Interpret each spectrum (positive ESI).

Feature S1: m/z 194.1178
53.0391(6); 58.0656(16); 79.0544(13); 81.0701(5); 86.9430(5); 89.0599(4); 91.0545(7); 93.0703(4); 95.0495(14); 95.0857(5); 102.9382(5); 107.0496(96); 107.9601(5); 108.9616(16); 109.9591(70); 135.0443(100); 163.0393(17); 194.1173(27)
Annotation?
Ion C11H16NO2+, likely [M+H]+ of C11H15NO2; structure open. (p = 0.94). tR 965 s.
Assigned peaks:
- m/z 53.0391 C4H5+
- m/z 58.0656 C3H8N+
- m/z 79.0544 C6H7+
- m/z 81.0701 C6H9+
- m/z 91.0545 C7H7+
- m/z 93.0703 C7H9+
- m/z 95.0495 C6H7O+
- m/z 95.0857 C7H11+
- m/z 107.0496 C7H7O+
- m/z 135.0443 C8H7O2+
- m/z 194.1173 C11H16NO2+ precursor

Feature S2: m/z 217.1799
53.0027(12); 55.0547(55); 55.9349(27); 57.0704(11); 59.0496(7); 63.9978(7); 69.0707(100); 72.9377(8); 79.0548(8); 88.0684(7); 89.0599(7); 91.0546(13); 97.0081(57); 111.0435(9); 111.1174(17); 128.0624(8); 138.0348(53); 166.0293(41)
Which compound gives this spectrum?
Ion C12H25O3+, likely [M+H]+ of C12H24O3; structure open. (p = 0.94). tR 933 s.
Chance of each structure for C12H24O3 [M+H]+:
- 7% CC(C)C(=O)OCC(C)(C)C(O)C(C)C
- 4% (1-hydroxy-2,2,4-trimethylpentan-3-yl) 2-methylpropanoate, CC(C)C(=O)OC(C(C)C)C(C)(C)CO
- 89% none of these
Assigned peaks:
- m/z 53.0027 C3HO+
- m/z 55.0547 C4H7+
- m/z 57.0704 C4H9+
- m/z 59.0496 C3H7O+
- m/z 69.0707 C5H9+
- m/z 79.0548 C6H7+
- m/z 91.0546 C7H7+
- m/z 111.1174 C8H15+

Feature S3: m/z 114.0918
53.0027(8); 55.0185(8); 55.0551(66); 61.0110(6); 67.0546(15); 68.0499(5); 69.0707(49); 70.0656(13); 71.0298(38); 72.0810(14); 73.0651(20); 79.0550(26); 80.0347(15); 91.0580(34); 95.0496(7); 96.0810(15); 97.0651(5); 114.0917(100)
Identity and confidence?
Composition C6H12NO+; not identified further. (p = 0.99). tR 1097 s.
Assigned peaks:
- m/z 53.0027 C3HO+
- m/z 55.0185 C3H3O+
- m/z 55.0551 C4H7+
- m/z 67.0546 C5H7+
- m/z 68.0499 C4H6N+
- m/z 69.0707 C5H9+
- m/z 70.0656 C4H8N+
- m/z 72.0810 C4H10N+
- m/z 73.0651 C4H9O+
- m/z 79.0550 C6H7+
- m/z 96.0810 C6H10N+
- m/z 97.0651 C6H9O+
- m/z 114.0917 C6H12NO+ precursor

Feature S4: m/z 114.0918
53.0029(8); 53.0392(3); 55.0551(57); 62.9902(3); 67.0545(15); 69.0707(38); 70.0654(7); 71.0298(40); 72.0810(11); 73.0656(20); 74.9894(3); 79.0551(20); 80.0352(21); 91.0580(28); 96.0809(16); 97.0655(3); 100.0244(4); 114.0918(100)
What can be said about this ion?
Composition C6H12NO+; not identified further. (p = 0.99). tR 1001 s.
Assigned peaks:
- m/z 53.0029 C3HO+
- m/z 53.0392 C4H5+
- m/z 55.0551 C4H7+
- m/z 67.0545 C5H7+
- m/z 69.0707 C5H9+
- m/z 70.0654 C4H8N+
- m/z 72.0810 C4H10N+
- m/z 73.0656 C4H9O+
- m/z 79.0551 C6H7+
- m/z 96.0809 C6H10N+
- m/z 97.0655 C6H9O+
- m/z 114.0918 C6H12NO+ precursor

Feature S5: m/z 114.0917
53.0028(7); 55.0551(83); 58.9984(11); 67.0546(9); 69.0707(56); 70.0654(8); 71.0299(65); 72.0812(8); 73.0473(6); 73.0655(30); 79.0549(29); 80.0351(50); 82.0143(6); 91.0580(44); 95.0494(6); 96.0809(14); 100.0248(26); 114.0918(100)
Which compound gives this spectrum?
Composition C6H12NO+; not identified further. (p = 0.99). tR 1022 s.
Assigned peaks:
- m/z 53.0028 C3HO+
- m/z 55.0551 C4H7+
- m/z 67.0546 C5H7+
- m/z 69.0707 C5H9+
- m/z 70.0654 C4H8N+
- m/z 72.0812 C4H10N+
- m/z 73.0655 C4H9O+
- m/z 79.0549 C6H7+
- m/z 96.0809 C6H10N+
- m/z 114.0918 C6H12NO+ precursor

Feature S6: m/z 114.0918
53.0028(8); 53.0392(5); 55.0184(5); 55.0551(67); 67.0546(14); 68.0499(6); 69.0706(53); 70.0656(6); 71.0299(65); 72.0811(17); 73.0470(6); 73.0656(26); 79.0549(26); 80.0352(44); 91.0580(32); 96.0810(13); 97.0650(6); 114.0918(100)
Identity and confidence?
Composition C6H12NO+; not identified further. (p = 0.99). tR 1076 s.
Assigned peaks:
- m/z 53.0028 C3HO+
- m/z 53.0392 C4H5+
- m/z 55.0184 C3H3O+
- m/z 55.0551 C4H7+
- m/z 67.0546 C5H7+
- m/z 68.0499 C4H6N+
- m/z 69.0706 C5H9+
- m/z 70.0656 C4H8N+
- m/z 72.0811 C4H10N+
- m/z 73.0656 C4H9O+
- m/z 79.0549 C6H7+
- m/z 96.0810 C6H10N+
- m/z 97.0650 C6H9O+
- m/z 114.0918 C6H12NO+ precursor

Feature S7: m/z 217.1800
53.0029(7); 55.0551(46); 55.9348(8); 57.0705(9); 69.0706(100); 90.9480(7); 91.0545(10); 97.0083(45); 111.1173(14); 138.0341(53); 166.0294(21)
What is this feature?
Ion C12H25O3+, likely [M+H]+ of C12H24O3; structure open. (p = 0.95). tR 943 s.
Chance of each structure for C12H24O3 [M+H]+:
- 7% CC(C)C(=O)OCC(C)(C)C(O)C(C)C
- 4% (1-hydroxy-2,2,4-trimethylpentan-3-yl) 2-methylpropanoate, CC(C)C(=O)OC(C(C)C)C(C)(C)CO
- 89% none of these
Assigned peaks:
- m/z 53.0029 C3HO+
- m/z 55.0551 C4H7+
- m/z 57.0705 C4H9+
- m/z 69.0706 C5H9+
- m/z 91.0545 C7H7+
- m/z 111.1173 C8H15+

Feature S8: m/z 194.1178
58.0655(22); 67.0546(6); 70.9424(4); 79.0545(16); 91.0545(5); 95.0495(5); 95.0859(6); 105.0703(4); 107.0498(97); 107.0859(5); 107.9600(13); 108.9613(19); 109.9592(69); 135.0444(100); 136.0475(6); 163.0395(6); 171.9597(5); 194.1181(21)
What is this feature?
Ion C11H16NO2+, likely [M+H]+ of C11H15NO2; structure open. (p = 0.93). tR 1052 s.
Assigned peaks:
- m/z 58.0655 C3H8N+
- m/z 67.0546 C5H7+
- m/z 79.0545 C6H7+
- m/z 91.0545 C7H7+
- m/z 95.0495 C6H7O+
- m/z 95.0859 C7H11+
- m/z 105.0703 C8H9+
- m/z 107.0498 C7H7O+
- m/z 107.0859 C8H11+
- m/z 135.0444 C8H7O2+
- m/z 194.1181 C11H16NO2+ precursor

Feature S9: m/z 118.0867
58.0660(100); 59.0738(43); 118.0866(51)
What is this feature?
Composition C5H12NO2+; not identified further. Class: Carboxylic acids and derivatives. (p = 1.00). tR 915 s.
Assigned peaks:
- m/z 58.0660 C3H8N+
- m/z 118.0866 C5H12NO2+ precursor

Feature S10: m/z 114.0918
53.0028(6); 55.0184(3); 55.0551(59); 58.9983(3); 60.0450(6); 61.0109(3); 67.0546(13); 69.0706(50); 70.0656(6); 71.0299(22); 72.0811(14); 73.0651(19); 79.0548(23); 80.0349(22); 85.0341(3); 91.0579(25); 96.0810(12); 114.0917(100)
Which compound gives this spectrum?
Composition C6H12NO+; not identified further. (p = 0.99). tR 1119 s.
Assigned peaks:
- m/z 53.0028 C3HO+
- m/z 55.0184 C3H3O+
- m/z 55.0551 C4H7+
- m/z 60.0450 C2H6NO+
- m/z 67.0546 C5H7+
- m/z 69.0706 C5H9+
- m/z 70.0656 C4H8N+
- m/z 72.0811 C4H10N+
- m/z 73.0651 C4H9O+
- m/z 79.0548 C6H7+
- m/z 96.0810 C6H10N+
- m/z 114.0917 C6H12NO+ precursor

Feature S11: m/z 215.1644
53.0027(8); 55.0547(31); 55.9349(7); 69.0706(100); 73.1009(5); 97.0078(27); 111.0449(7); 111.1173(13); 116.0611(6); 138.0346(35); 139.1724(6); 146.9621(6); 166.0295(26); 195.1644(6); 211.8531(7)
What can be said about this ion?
Composition C12H23O3+; not identified further. (p = 0.98). tR 879 s.
Assigned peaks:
- m/z 53.0027 C3HO+
- m/z 55.0547 C4H7+
- m/z 69.0706 C5H9+
- m/z 73.1009 C5H13+
- m/z 111.0449 C6H7O2+
- m/z 111.1173 C8H15+

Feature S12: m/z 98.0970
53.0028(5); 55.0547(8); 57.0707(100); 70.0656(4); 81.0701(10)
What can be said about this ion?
Composition C6H12N+; not identified further. (p = 0.91). tR 981 s.
Assigned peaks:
- m/z 55.0547 C4H7+
- m/z 57.0707 C4H9+
- m/z 70.0656 C4H8N+
- m/z 81.0701 C6H9+

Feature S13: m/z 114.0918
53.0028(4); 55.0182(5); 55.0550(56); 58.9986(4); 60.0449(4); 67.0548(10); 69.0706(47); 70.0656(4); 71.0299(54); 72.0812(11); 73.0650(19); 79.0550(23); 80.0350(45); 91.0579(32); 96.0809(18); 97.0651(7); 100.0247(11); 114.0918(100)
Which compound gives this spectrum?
Composition C6H12NO+; not identified further. (p = 0.99). tR 990 s.
Assigned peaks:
- m/z 53.0028 C3HO+
- m/z 55.0182 C3H3O+
- m/z 55.0550 C4H7+
- m/z 60.0449 C2H6NO+
- m/z 67.0548 C5H7+
- m/z 69.0706 C5H9+
- m/z 70.0656 C4H8N+
- m/z 72.0812 C4H10N+
- m/z 73.0650 C4H9O+
- m/z 79.0550 C6H7+
- m/z 96.0809 C6H10N+
- m/z 97.0651 C6H9O+
- m/z 114.0918 C6H12NO+ precursor

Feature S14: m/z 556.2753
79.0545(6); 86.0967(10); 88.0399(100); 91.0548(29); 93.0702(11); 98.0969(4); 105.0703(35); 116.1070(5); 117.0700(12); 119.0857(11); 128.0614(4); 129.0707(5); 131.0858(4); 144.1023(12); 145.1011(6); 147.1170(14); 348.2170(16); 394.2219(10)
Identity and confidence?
Ion C27H42NO11+, likely [M+H]+ of C27H41NO11; structure open. Class: Prenol lipids. (p = 0.93). tR 975 s.
Assigned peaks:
- m/z 79.0545 C6H7+
- m/z 86.0967 C5H12N+
- m/z 88.0399 C3H6NO2+
- m/z 91.0548 C7H7+
- m/z 93.0702 C7H9+
- m/z 98.0969 C6H12N+
- m/z 105.0703 C8H9+
- m/z 116.1070 C6H14NO+
- m/z 117.0700 C9H9+
- m/z 119.0857 C9H11+
- m/z 129.0707 C10H9+
- m/z 131.0858 C10H11+
- m/z 144.1023 C7H14NO2+
- m/z 145.1011 C11H13+
- m/z 147.1170 C11H15+
- m/z 348.2170 C20H30NO4+

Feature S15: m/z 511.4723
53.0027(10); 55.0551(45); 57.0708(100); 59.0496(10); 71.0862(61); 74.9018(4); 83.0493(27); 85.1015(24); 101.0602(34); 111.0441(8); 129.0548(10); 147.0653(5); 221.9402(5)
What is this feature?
Composition C32H63O4+; not identified further. Class: Fatty Acyls. (p = 0.98). tR 1138 s.
Assigned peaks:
- m/z 53.0027 C3HO+
- m/z 55.0551 C4H7+
- m/z 57.0708 C4H9+
- m/z 59.0496 C3H7O+
- m/z 71.0862 C5H11+
- m/z 83.0493 C5H7O+
- m/z 85.1015 C6H13+
- m/z 101.0602 C5H9O2+
- m/z 111.0441 C6H7O2+
- m/z 129.0548 C6H9O3+
- m/z 147.0653 C6H11O4+

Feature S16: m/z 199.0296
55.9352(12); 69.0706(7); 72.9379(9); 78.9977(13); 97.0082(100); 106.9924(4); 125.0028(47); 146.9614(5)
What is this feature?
Unassigned. tR 892 s.

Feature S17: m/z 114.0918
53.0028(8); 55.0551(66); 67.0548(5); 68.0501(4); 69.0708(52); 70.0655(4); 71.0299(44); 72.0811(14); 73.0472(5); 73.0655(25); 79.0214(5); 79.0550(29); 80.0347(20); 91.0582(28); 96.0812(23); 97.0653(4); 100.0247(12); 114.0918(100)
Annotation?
Composition C6H12NO+; not identified further. (p = 0.99). tR 1043 s.
Assigned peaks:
- m/z 53.0028 C3HO+
- m/z 55.0551 C4H7+
- m/z 67.0548 C5H7+
- m/z 68.0501 C4H6N+
- m/z 69.0708 C5H9+
- m/z 70.0655 C4H8N+
- m/z 72.0811 C4H10N+
- m/z 73.0655 C4H9O+
- m/z 79.0550 C6H7+
- m/z 96.0812 C6H10N+
- m/z 97.0653 C6H9O+
- m/z 114.0918 C6H12NO+ precursor

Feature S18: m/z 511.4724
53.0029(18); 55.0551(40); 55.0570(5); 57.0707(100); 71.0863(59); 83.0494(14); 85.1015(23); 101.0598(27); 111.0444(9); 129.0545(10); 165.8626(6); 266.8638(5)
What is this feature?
Composition C32H63O4+; not identified further. Class: Fatty Acyls. (p = 0.98). tR 1163 s.
Assigned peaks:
- m/z 53.0029 C3HO+
- m/z 55.0551 C4H7+
- m/z 57.0707 C4H9+
- m/z 71.0863 C5H11+
- m/z 83.0494 C5H7O+
- m/z 85.1015 C6H13+
- m/z 101.0598 C5H9O2+
- m/z 111.0444 C6H7O2+
- m/z 129.0545 C6H9O3+

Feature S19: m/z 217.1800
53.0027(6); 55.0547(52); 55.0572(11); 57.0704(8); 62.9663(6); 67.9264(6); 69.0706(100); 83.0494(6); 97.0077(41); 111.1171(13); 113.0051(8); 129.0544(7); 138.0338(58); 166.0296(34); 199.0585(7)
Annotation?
Ion C12H25O3+, likely [M+H]+ of C12H24O3; structure open. (p = 0.94). tR 911 s.
Chance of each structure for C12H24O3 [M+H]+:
- 7% CC(C)C(=O)OCC(C)(C)C(O)C(C)C
- 4% (1-hydroxy-2,2,4-trimethylpentan-3-yl) 2-methylpropanoate, CC(C)C(=O)OC(C(C)C)C(C)(C)CO
- 89% none of these
Assigned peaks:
- m/z 53.0027 C3HO+
- m/z 55.0547 C4H7+
- m/z 57.0704 C4H9+
- m/z 69.0706 C5H9+
- m/z 83.0494 C5H7O+
- m/z 111.1171 C8H15+

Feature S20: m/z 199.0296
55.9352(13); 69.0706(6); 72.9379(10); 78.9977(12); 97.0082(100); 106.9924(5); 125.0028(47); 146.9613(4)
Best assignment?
No annotation. tR 934 s.

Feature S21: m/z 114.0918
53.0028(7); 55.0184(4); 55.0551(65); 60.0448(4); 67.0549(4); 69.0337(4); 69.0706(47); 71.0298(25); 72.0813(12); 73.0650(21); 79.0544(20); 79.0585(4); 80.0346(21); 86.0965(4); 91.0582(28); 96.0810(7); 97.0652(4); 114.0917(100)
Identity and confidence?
Composition C6H12NO+; not identified further. May be an in-source fragment. (p = 0.99). tR 1130 s.
Assigned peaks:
- m/z 53.0028 C3HO+
- m/z 55.0184 C3H3O+
- m/z 55.0551 C4H7+
- m/z 60.0448 C2H6NO+
- m/z 67.0549 C5H7+
- m/z 69.0337 C4H5O+
- m/z 69.0706 C5H9+
- m/z 72.0813 C4H10N+
- m/z 73.0650 C4H9O+
- m/z 79.0544 C6H7+
- m/z 86.0965 C5H12N+
- m/z 96.0810 C6H10N+
- m/z 97.0652 C6H9O+
- m/z 114.0917 C6H12NO+ precursor

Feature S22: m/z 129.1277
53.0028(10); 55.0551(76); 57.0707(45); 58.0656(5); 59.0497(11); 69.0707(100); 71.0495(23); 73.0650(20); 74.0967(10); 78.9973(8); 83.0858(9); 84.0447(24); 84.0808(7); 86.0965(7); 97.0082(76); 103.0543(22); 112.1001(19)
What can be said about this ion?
Ion C8H17O+, likely [M+H]+ of C8H16O; structure open. Class: Organooxygen compounds. (p = 0.96). tR 1118 s.
Chance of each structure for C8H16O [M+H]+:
- 15% CC(C)=CCCC(C)O
- 11% 2-Ethylhexanal, CCCCC(C=O)CC
- 11% 1-Octen-3-ol, C=CC(O)CCCCC
- 5% 3,5-dimethylhex-1-en-3-ol, C=CC(C)(O)CC(C)C
- 58% none of these
Assigned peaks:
- m/z 55.0551 C4H7+
- m/z 57.0707 C4H9+
- m/z 59.0497 C3H7O+
- m/z 69.0707 C5H9+
- m/z 71.0495 C4H7O+
- m/z 73.0650 C4H9O+
- m/z 83.0858 C6H11+

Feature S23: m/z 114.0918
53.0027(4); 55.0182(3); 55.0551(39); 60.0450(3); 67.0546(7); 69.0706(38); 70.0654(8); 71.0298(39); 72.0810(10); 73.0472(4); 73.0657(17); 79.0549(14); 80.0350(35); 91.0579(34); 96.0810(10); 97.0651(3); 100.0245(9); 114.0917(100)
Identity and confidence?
Composition C6H12NO+; not identified further. (p = 0.99). tR 926 s.
Assigned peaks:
- m/z 53.0027 C3HO+
- m/z 55.0182 C3H3O+
- m/z 55.0551 C4H7+
- m/z 60.0450 C2H6NO+
- m/z 67.0546 C5H7+
- m/z 69.0706 C5H9+
- m/z 70.0654 C4H8N+
- m/z 72.0810 C4H10N+
- m/z 73.0657 C4H9O+
- m/z 79.0549 C6H7+
- m/z 96.0810 C6H10N+
- m/z 97.0651 C6H9O+
- m/z 114.0917 C6H12NO+ precursor

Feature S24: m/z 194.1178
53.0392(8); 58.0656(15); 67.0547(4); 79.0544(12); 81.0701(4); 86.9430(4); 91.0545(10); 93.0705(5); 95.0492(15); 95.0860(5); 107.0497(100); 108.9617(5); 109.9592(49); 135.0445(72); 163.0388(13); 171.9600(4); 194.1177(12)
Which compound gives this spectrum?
Ion C11H16NO2+, likely [M+H]+ of C11H15NO2; structure open. (p = 0.96). tR 1084 s.
Assigned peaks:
- m/z 53.0392 C4H5+
- m/z 58.0656 C3H8N+
- m/z 67.0547 C5H7+
- m/z 79.0544 C6H7+
- m/z 81.0701 C6H9+
- m/z 91.0545 C7H7+
- m/z 93.0705 C7H9+
- m/z 95.0492 C6H7O+
- m/z 95.0860 C7H11+
- m/z 107.0497 C7H7O+
- m/z 135.0445 C8H7O2+
- m/z 194.1177 C11H16NO2+ precursor

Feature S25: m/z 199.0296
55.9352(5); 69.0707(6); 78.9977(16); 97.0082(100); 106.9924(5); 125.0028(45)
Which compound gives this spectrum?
No confident match or formula. tR 951 s.

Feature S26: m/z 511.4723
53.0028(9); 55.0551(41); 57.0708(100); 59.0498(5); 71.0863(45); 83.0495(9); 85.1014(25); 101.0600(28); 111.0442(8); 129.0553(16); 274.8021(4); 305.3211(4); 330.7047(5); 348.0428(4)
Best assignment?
Composition C32H63O4+; not identified further. (p = 0.98). tR 937 s.
Assigned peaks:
- m/z 53.0028 C3HO+
- m/z 55.0551 C4H7+
- m/z 57.0708 C4H9+
- m/z 59.0498 C3H7O+
- m/z 71.0863 C5H11+
- m/z 83.0495 C5H7O+
- m/z 85.1014 C6H13+
- m/z 101.0600 C5H9O2+
- m/z 111.0442 C6H7O2+
- m/z 129.0553 C6H9O3+
- m/z 305.3211 C22H41+

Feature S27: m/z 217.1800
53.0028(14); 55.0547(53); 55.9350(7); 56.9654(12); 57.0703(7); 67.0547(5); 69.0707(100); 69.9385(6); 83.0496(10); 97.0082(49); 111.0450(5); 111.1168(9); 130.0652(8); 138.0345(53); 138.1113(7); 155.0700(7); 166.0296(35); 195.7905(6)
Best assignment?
Ion C12H25O3+, likely [M+H]+ of C12H24O3; structure open. (p = 0.94). tR 890 s.
Chance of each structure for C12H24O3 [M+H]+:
- 7% CC(C)C(=O)OCC(C)(C)C(O)C(C)C
- 4% (1-hydroxy-2,2,4-trimethylpentan-3-yl) 2-methylpropanoate, CC(C)C(=O)OC(C(C)C)C(C)(C)CO
- 89% none of these
Assigned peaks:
- m/z 53.0028 C3HO+
- m/z 55.0547 C4H7+
- m/z 57.0703 C4H9+
- m/z 67.0547 C5H7+
- m/z 69.0707 C5H9+
- m/z 83.0496 C5H7O+
- m/z 111.1168 C8H15+

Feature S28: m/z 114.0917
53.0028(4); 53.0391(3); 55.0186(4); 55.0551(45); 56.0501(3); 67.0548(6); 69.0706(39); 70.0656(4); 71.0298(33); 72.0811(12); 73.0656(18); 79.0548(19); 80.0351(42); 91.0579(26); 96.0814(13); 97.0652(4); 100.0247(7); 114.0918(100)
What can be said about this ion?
Composition C6H12NO+; not identified further. (p = 0.99). tR 1011 s.
Assigned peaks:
- m/z 53.0028 C3HO+
- m/z 53.0391 C4H5+
- m/z 55.0186 C3H3O+
- m/z 55.0551 C4H7+
- m/z 56.0501 C3H6N+
- m/z 67.0548 C5H7+
- m/z 69.0706 C5H9+
- m/z 70.0656 C4H8N+
- m/z 72.0811 C4H10N+
- m/z 73.0656 C4H9O+
- m/z 79.0548 C6H7+
- m/z 96.0814 C6H10N+
- m/z 97.0652 C6H9O+
- m/z 114.0918 C6H12NO+ precursor

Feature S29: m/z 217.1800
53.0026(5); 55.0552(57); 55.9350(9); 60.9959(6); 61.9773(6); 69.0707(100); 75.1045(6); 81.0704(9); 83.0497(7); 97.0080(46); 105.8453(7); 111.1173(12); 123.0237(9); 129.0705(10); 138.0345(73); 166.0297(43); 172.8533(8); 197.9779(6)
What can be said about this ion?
Ion C12H25O3+, likely [M+H]+ of C12H24O3; structure open. (p = 0.94). tR 922 s.
Chance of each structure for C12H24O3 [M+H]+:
- 7% CC(C)C(=O)OCC(C)(C)C(O)C(C)C
- 4% (1-hydroxy-2,2,4-trimethylpentan-3-yl) 2-methylpropanoate, CC(C)C(=O)OC(C(C)C)C(C)(C)CO
- 89% none of these
Assigned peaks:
- m/z 53.0026 C3HO+
- m/z 55.0552 C4H7+
- m/z 69.0707 C5H9+
- m/z 81.0704 C6H9+
- m/z 83.0497 C5H7O+
- m/z 111.1173 C8H15+

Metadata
MS platform: Thermo-Fisher Q-Orbitrap MS/MS
Preparation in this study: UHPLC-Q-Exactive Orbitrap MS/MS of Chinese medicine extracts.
Project: B metadata-massive datasets upload-2021-11-1
Accession: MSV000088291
